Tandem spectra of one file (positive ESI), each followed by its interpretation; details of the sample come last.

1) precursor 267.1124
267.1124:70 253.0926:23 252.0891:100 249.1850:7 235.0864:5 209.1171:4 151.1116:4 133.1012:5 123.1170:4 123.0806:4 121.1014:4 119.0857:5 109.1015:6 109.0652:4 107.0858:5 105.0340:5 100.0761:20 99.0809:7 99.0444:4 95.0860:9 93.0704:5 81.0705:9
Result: The ion is C16H15N2O2+. RT = 301 s.
Peaks: m/z 81.0705 C6H9+; m/z 93.0704 C7H9+; m/z 99.0444 C5H7O2+; m/z 105.0340 C7H5O+; m/z 107.0858 C8H11+; m/z 119.0857 C9H11+; m/z 235.0864 C15H11N2O+; m/z 252.0891 C15H12N2O2+•; m/z 267.1124 precursor

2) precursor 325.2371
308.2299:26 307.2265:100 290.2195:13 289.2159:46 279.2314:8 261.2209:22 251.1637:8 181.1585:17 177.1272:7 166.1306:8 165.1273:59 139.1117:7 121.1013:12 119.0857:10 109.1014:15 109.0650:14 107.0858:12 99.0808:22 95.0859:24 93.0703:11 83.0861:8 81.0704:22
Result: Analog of FA 18:2;O; mass difference +27.9949, +CO. Likely C19H32O4, observed as [M+H]+. Treat the relationship as a lead only. RT = 311 s.
Peaks: m/z 81.0704 C6H9+; m/z 83.0861 C6H11+; m/z 93.0703 C7H9+; m/z 95.0859 C7H11+; m/z 99.0808 C6H11O+; m/z 107.0858 C8H11+; m/z 109.0650 C7H9O+; m/z 109.1014 C8H13+; m/z 119.0857 C9H11+; m/z 121.1013 C9H13+; m/z 139.1117 C9H15O+; m/z 165.1273 C11H17O+; m/z 177.1272 C12H17O+; m/z 181.1585 C12H21O+; m/z 251.1637 C15H23O3+; m/z 261.2209 C18H29O+; m/z 279.2314 C18H31O2+; m/z 289.2159 C19H29O2+; m/z 307.2265 C19H31O3+

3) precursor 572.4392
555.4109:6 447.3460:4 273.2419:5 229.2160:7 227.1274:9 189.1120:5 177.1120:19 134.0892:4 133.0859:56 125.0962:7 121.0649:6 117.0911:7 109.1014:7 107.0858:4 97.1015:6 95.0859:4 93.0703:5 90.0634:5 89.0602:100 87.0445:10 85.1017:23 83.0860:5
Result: C28H62NO10+; most likely C28H58O10 as [M+NH4]+. No structure assigned. Class: Organooxygen compounds. RT = 314 s.
Structure candidates for C28H58O10 [M+NH4]+, most likely first: CCCCCCCCCCOCCOCCOCCOCCOCCOCCOCCOCCOCCO (0.46); CC(C)CCCCCCCOCCOCCOCCOCCOCCOCCOCCOCCOCCO (0.05); not listed (0.49)
Peaks: m/z 83.0860 C6H11+; m/z 85.1017 C6H13+; m/z 87.0445 C4H7O2+; m/z 89.0602 C4H9O2+; m/z 93.0703 C7H9+; m/z 95.0859 C7H11+; m/z 97.1015 C7H13+; m/z 109.1014 C8H13+; m/z 117.0911 C6H13O2+; m/z 121.0649 C8H9O+; m/z 133.0859 C6H13O3+; m/z 177.1120 C8H17O4+; m/z 189.1120 C9H17O4+; m/z 227.1274 C12H19O4+; m/z 229.2160 C14H29O2+; m/z 273.2419 C16H33O3+; m/z 555.4109 C28H59O10+

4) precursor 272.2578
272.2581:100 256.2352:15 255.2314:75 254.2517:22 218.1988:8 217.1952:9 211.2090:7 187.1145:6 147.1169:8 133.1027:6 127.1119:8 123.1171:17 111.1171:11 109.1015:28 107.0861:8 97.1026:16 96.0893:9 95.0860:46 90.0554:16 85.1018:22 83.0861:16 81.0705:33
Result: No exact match. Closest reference: Heptadecanoyl Ethanolamide, CCCCCCCCCCCCCCCCC(=O)NCCO ([M+H]+ 314.3054), shifted by -42.0470 (-C3H6). Ion C16H34NO2+, neutral C16H33NO2. The scaffold is a hypothesis. RT = 320 s.
Peaks: m/z 81.0705 C6H9+; m/z 83.0861 C6H11+; m/z 85.1018 C6H13+; m/z 90.0554 C3H8NO2+; m/z 95.0860 C7H11+; m/z 107.0861 C8H11+; m/z 109.1015 C8H13+; m/z 111.1171 C8H15+; m/z 123.1171 C9H15+; m/z 147.1169 C11H15+; m/z 255.2314 C16H31O2+; m/z 272.2581 precursor

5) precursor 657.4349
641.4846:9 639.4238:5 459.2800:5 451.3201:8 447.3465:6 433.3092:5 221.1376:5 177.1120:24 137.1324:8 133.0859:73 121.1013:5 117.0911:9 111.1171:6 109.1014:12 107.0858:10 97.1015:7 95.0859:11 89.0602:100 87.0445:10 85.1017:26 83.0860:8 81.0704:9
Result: Best formula C39H60O8 as [M+H]+; not identified further. RT = 328 s.
Peaks: m/z 81.0704 C6H9+; m/z 83.0860 C6H11+; m/z 85.1017 C6H13+; m/z 87.0445 C4H7O2+; m/z 95.0859 C7H11+; m/z 97.1015 C7H13+; m/z 107.0858 C8H11+; m/z 109.1014 C8H13+; m/z 111.1171 C8H15+; m/z 117.0911 C6H13O2+; m/z 121.1013 C9H13+; m/z 137.1324 C10H17+; m/z 433.3092 C30H41O2+; m/z 447.3465 C28H47O4+; m/z 451.3201 C30H43O3+; m/z 639.4238 C39H59O7+

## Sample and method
Listed for the study as a whole: Homo sapiens, environmental samples
Mass spectrometer: Orbitrap (Q-Exactive)
Preparation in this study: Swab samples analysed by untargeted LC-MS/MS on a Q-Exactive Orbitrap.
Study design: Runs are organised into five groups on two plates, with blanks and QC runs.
Sample metadata: material: swab
Accession: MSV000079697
